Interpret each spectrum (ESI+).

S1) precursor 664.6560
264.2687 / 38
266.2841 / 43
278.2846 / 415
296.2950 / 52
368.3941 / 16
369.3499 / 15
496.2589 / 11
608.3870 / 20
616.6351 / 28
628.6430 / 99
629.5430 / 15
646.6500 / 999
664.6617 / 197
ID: Likely formula C43H85NO3 ([M+H]+, ion C43H86NO3+). Class: Sphingolipids. Retention time: 539 s.
Assigned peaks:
664.6617 = C43H86NO3+ precursor
646.6500 = C43H84NO2+ (loss of H2O)
628.6430 = C43H82NO+ (loss of 2 H2O)
296.2950 = C19H38NO+
278.2846 = C19H36N+
266.2841 = C18H36N+

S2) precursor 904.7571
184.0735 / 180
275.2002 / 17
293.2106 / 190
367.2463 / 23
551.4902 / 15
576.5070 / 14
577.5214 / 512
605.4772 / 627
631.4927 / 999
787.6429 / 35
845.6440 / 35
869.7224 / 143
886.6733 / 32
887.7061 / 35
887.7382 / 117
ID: C55H98O8, [M+NH4]+: TG 52:4;O2 or an isomer (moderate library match). Sum composition; the individual chains are not resolved. (triacylglycerol). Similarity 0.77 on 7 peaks. Retention time: 540 s.
Assigned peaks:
631.4927 = C39H67O6+
605.4772 = C37H65O6+
577.5214 = C37H69O4+
293.2106 = C18H29O3+
184.0735 = C9H12O4+•

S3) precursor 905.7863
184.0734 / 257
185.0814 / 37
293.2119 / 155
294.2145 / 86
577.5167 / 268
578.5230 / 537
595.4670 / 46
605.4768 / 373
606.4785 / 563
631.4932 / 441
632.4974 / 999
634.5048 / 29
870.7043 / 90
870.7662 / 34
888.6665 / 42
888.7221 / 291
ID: Unassigned. Retention time: 540 s.

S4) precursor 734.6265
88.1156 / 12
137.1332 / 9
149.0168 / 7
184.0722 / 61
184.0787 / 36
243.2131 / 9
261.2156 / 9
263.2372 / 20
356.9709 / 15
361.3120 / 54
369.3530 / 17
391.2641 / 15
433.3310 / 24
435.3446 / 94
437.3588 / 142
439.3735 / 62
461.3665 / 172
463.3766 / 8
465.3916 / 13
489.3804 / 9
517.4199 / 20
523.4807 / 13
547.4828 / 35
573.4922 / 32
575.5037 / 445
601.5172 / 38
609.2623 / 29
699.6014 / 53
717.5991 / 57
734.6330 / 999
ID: Level 3: TG 42:3 | C45H80O6 | [M+NH4]+. Retention time: 543 s.
Assigned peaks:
734.6330 = C45H84NO6+ precursor
575.5037 = C37H67O4+
573.4922 = C37H65O4+
461.3665 = C29H49O4+
433.3310 = C27H45O4+
361.3120 = C24H41O2+
263.2372 = C18H31O+

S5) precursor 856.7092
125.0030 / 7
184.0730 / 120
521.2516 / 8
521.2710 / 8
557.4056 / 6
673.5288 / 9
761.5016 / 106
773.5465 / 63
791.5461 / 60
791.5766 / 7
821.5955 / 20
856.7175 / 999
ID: Lipid: PC O-42:2 (C50H98NO7P, [M+H]+). Retention time: 543 s.
Assigned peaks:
856.7175 = C50H99NO7P+ precursor
184.0730 = C5H15NO4P+

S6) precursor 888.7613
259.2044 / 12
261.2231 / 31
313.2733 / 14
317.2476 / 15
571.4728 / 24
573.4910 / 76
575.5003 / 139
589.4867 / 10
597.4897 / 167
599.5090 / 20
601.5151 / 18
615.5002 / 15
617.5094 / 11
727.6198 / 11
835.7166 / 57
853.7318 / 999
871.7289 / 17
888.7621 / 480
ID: Likely formula C55H98O7 ([M+NH4]+, ion C55H102NO7+). Class: Glycerolipids. Retention time: 543 s.
Assigned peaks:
888.7621 = C55H102NO7+ precursor
853.7318 = C55H97O6+ (loss of H2O + NH3)
835.7166 = C55H95O5+ (loss of 2 H2O + NH3)
573.4910 = C37H65O4+

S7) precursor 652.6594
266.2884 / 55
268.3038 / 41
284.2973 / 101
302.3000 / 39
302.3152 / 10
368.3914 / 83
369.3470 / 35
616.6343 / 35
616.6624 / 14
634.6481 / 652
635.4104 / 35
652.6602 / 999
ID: C42H85NO3, seen as [M+H]+: Cer 42:0;O2. (ceramide). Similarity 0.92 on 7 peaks. Retention time: 544 s.
Assigned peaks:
652.6602 = C42H86NO3+ precursor
634.6481 = C42H84NO2+ (loss of H2O)
368.3914 = C24H50NO+

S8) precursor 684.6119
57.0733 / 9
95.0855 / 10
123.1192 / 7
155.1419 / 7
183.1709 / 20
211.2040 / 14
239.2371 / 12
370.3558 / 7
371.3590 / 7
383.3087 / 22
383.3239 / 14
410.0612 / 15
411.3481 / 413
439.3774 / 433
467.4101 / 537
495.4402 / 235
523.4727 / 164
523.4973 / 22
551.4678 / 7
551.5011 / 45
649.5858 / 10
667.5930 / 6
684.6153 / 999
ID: Level 3: TG 38:0 | C41H78O6 | [M+NH4]+. Retention time: 547 s.
Assigned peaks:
684.6153 = C41H82NO6+ precursor
523.4727 = C33H63O4+
495.4402 = C31H59O4+
467.4101 = C29H55O4+
439.3774 = C27H51O4+
411.3481 = C25H47O4+

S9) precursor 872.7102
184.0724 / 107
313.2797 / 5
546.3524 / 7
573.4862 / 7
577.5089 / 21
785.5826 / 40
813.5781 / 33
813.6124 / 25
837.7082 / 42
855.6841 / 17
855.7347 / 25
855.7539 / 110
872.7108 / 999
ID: Fragments are those of a phosphatidylcholine. Mass fits PC 42:1, C50H98NO8P, as [M+H]+. Retention time: 548 s.
Assigned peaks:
872.7108 = C50H99NO8P+ precursor
855.6841 = C50H96O8P+ (loss of NH3)

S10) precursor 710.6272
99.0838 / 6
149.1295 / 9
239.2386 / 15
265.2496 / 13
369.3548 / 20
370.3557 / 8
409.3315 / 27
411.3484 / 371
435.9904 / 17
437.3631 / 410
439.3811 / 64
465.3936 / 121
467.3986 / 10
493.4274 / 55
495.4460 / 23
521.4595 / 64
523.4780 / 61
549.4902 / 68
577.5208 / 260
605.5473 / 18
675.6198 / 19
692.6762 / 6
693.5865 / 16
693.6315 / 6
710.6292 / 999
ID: Lipid: TG 40:1 (C43H80O6, [M+NH4]+). Retention time: 552 s.
Assigned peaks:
710.6292 = C43H84NO6+ precursor
577.5208 = C37H69O4+
549.4902 = C35H65O4+
521.4595 = C33H61O4+
493.4274 = C31H57O4+
465.3936 = C29H53O4+
439.3811 = C27H51O4+
437.3631 = C27H49O4+
411.3484 = C25H47O4+
409.3315 = C25H45O4+
369.3548 = C27H45+

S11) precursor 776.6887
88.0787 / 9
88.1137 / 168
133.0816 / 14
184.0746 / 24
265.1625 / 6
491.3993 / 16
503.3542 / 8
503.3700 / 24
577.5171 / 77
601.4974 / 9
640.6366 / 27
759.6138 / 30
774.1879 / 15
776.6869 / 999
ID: No confident match or formula. Retention time: 553 s.

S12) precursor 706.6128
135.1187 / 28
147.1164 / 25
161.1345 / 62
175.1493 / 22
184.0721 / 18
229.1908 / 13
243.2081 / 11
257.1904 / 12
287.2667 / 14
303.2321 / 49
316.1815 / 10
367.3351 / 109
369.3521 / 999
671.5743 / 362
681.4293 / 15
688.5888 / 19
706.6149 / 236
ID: [M+NH4]+ of CE 20:4;O, C47H76O3. Retention time: 555 s.
Assigned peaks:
706.6149 = C47H80NO3+ precursor
369.3521 = C27H45+
367.3351 = C27H43+
303.2321 = C20H31O2+

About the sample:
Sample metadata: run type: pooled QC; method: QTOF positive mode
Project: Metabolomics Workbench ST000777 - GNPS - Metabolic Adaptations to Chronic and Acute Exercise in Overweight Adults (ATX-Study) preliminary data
